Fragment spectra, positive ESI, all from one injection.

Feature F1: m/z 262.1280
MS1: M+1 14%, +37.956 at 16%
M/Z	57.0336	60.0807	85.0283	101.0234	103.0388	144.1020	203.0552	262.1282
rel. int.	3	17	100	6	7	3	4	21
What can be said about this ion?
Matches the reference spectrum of CAR 4:1;O2: C11H19NO6, ion [M+H]+. Belongs to acylcarnitine. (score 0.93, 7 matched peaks). RT 7.6 min. Collision energy 50.
Fragment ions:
57.0336 C3H5O+
60.0807 C3H10N+
85.0283 C4H5O2+
101.0234 C4H5O3+
103.0388 C4H7O3+
144.1020 C7H14NO2+
203.0552 C8H11O6+
262.1282 precursor

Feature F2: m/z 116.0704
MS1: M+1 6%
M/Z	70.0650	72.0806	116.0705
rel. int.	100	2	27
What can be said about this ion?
[M+H]+ of C5H9NO2: Proline, O=C(O)C1CCCN1. Confidence 0.96. RT 7.2 min. Collision energy 50.
Fragment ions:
70.0650 C4H8N+ pyrrolinium (proline/pyrrolidine immonium)
116.0705 precursor
Candidates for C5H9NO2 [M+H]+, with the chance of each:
Proline, O=C(O)C1CCCN1 96%
not listed 4%

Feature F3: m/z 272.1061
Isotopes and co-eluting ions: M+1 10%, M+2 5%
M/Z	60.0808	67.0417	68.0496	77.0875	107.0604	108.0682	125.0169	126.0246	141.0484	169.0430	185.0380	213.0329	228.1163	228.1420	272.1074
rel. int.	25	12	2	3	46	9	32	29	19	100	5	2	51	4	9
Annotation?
The ion is C11H18N3O3S+. Likely class: Carboxylic acids and derivatives. Confidence 1.00. RT 6.8 min. Collision energy 50.
Fragment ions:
60.0808 C3H10N+
107.0604 C6H7N2+
125.0169 C5H5N2S+
126.0246 C5H6N2S+•
141.0484 C6H9N2S+
169.0430 C7H9N2OS+
185.0380 C7H9N2O2S+
228.1163 C10H18N3OS+
272.1074 precursor

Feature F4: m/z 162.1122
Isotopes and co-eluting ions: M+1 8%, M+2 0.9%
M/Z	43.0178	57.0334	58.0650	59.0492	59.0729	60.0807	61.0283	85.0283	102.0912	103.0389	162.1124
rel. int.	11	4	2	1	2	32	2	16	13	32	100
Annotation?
The ion is C7H16NO3+. Likely class: Organonitrogen compounds. Confidence 1.00. RT 7.4 min. Collision energy 50.
Fragment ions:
43.0178 C2H3O+
57.0334 C3H5O+
58.0650 C3H8N+
59.0492 C3H7O+
60.0807 C3H10N+
61.0283 C2H5O2+
85.0283 C4H5O2+
102.0912 C5H12NO+
103.0389 C4H7O3+
162.1124 precursor

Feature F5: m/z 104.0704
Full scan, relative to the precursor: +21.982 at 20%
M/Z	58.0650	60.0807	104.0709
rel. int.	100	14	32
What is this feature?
Likely formula C4H9NO2 ([M+H]+, ion C4H10NO2+). Likely class: Carboxylic acids and derivatives. Confidence 0.98. RT 6.9 min. Collision energy 50.
Fragment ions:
58.0650 C3H8N+
60.0807 C3H10N+
104.0709 precursor
Candidates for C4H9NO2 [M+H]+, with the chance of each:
2-aminobutyric acid, CCC(N)C(=O)O 28%
Dimethylglycine, CN(C)CC(=O)O 4%
N-Ethylglycine, CCNCC(=O)O 3%
not listed 65%

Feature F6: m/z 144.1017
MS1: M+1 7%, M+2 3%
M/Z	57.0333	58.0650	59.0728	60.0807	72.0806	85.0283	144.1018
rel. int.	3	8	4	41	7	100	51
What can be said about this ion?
The ion is C7H14NO2+. Confidence 1.00. RT 7.3 min. Collision energy 50.
Fragment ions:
58.0650 C3H8N+
60.0807 C3H10N+
72.0806 C4H10N+
85.0283 C4H5O2+
144.1018 precursor

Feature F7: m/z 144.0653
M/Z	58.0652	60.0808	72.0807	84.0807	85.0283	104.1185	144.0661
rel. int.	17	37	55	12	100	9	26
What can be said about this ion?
The ion is C6H10NO3+. Confidence 0.91. RT 7.4 min. Collision energy 50.
Fragment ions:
58.0652 C3H8N+
60.0808 C3H10N+
72.0807 C4H10N+
85.0283 C4H5O2+
144.0661 precursor

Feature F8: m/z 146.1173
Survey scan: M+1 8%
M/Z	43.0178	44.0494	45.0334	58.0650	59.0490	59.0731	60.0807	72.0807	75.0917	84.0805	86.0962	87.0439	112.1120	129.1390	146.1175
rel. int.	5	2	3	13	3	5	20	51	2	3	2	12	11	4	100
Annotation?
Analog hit: Valine betaine | CC(C)C(C(=O)[O-])[N+](C)(C)C | [M+H]+ | delta -14.0157 | -CH2. Likely C7H15NO2, observed as [M+H]+. The formula is firmer than the structure. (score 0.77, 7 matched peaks). RT 7.3 min. Collision energy 50.
Fragment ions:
43.0178 C2H3O+
44.0494 C2H6N+
45.0334 C2H5O+
58.0650 C3H8N+
59.0490 C3H7O+
60.0807 C3H10N+
72.0807 C4H10N+
86.0962 C5H12N+
87.0439 C4H7O2+
146.1175 precursor

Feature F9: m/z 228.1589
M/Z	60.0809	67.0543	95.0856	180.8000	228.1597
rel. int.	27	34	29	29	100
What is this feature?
The ion is C12H22NO3+. Confidence 0.97. RT 7.2 min. Collision energy 50.
Fragment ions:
60.0809 C3H10N+
67.0543 C5H7+
95.0856 C7H11+
228.1597 precursor

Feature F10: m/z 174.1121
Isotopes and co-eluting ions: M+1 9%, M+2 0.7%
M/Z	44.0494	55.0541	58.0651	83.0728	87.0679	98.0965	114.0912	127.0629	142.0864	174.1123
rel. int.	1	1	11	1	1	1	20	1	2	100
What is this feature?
The ion is C8H16NO3+. Confidence 1.00. RT 7.1 min. Collision energy 50.
Fragment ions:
44.0494 C2H6N+
58.0651 C3H8N+
114.0912 C6H12NO+
142.0864 C7H12NO2+
174.1123 precursor

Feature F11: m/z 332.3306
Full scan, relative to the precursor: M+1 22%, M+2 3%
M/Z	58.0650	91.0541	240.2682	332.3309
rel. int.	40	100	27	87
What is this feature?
The ion is C23H42N+. Likely class: Benzene and substituted derivatives. Confidence 1.00. RT 6.8 min. Collision energy 50.
Fragment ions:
58.0650 C3H8N+
91.0541 C7H7+
240.2682 C16H34N+
332.3309 precursor

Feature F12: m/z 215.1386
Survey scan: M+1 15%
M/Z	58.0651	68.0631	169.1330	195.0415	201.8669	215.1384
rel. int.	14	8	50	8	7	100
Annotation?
The ion is C10H19N2O3+. Likely class: Carboxylic acids and derivatives. Confidence 0.97. RT 7.4 min. Collision energy 50.
Fragment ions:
58.0651 C3H8N+
169.1330 C9H17N2O+
215.1384 precursor

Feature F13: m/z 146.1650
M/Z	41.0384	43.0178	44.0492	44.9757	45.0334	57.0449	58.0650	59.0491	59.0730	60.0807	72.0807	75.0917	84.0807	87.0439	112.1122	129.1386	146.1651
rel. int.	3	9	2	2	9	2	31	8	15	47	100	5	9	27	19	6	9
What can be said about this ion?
Formula C7H19N3, ion [M+H]+. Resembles spermidine (NCCCCNCCCN) but not peak for peak; possibly an isomer. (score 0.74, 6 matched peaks). RT 7.3 min. Collision energy 50.
Fragment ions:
58.0650 C3H8N+
72.0807 C4H10N+
75.0917 C3H11N2+
129.1386 C7H17N2+
146.1651 precursor

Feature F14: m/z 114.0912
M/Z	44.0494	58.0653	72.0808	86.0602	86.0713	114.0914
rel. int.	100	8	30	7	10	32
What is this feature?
The ion is C6H12NO+. Confidence 0.97. RT 7.2 min. Collision energy 50.
Fragment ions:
44.0494 C2H6N+
58.0653 C3H8N+
72.0808 C4H10N+
86.0602 C4H8NO+
114.0914 precursor

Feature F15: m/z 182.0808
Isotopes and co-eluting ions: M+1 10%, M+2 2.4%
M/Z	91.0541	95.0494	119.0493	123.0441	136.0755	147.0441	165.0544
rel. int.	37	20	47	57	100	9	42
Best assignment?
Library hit: Tyrosine; C9H11NO3; [M+H]+; NC(Cc1ccc(O)cc1)C(=O)O. No standard was run, so an isomer is possible. Compound class: Organic acids and derivatives > Carboxylic acids and derivatives. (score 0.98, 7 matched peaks). RT 7.6 min. Collision energy 50.
Fragment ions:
91.0541 C7H7+
95.0494 C6H7O+
119.0493 C8H7O+
123.0441 C7H7O2+
136.0755 C8H10NO+
147.0441 C9H7O2+
165.0544 C9H9O3+

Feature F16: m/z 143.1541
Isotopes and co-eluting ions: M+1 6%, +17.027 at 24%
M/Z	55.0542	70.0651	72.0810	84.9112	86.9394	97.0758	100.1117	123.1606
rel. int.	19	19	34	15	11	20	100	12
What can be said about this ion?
The ion is C8H19N2+. Confidence 0.99. RT 7.4 min. Collision energy 50.
Fragment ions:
55.0542 C4H7+
70.0651 C4H8N+
72.0810 C4H10N+
100.1117 C6H14N+

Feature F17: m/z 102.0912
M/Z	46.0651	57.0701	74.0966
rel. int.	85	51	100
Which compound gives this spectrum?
The ion is C5H12NO+. May be an in-source fragment. Confidence 1.00. RT 7.4 min. Collision energy 50.
Fragment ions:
46.0651 C2H8N+
57.0701 C4H9+
74.0966 C4H12N+

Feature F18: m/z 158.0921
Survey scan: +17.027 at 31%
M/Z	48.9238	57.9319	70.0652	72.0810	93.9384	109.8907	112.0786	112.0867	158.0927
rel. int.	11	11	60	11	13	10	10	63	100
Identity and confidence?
Likely formula C6H11N3O2 ([M+H]+, ion C6H12N3O2+). Likely class: Carboxylic acids and derivatives. Confidence 0.92. RT 7.1 min. Collision energy 50.
Fragment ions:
70.0652 C4H8N+
72.0810 C4H10N+
112.0867 C5H10N3+
158.0927 precursor

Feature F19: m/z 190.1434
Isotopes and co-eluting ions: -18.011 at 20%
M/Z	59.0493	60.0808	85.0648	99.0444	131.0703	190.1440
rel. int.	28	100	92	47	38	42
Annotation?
The ion is C9H20NO3+. Confidence 0.99. RT 7.5 min. Collision energy 50.
Fragment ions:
59.0493 C3H7O+
60.0808 C3H10N+
85.0648 C5H9O+
99.0444 C5H7O2+
131.0703 C6H11O3+
190.1440 precursor

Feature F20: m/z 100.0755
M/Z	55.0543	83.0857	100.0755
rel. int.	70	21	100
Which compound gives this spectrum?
The ion is C5H10NO+. May be an in-source fragment. Confidence 1.00. RT 7.0 min. Collision energy 50.
Fragment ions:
55.0543 C4H7+
100.0755 precursor

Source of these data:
Source: Homo sapiens (uninfected)
MS platform: Thermo Orbitrap Exploris 240
This injection: health: uninfected; material: red blood cells; dose: 41 µM; time: 8 h; chromatography: HILIC; Atlantis Premier BEH Z-HILIC (100 x 2.1mm, 1.7um)
Dataset: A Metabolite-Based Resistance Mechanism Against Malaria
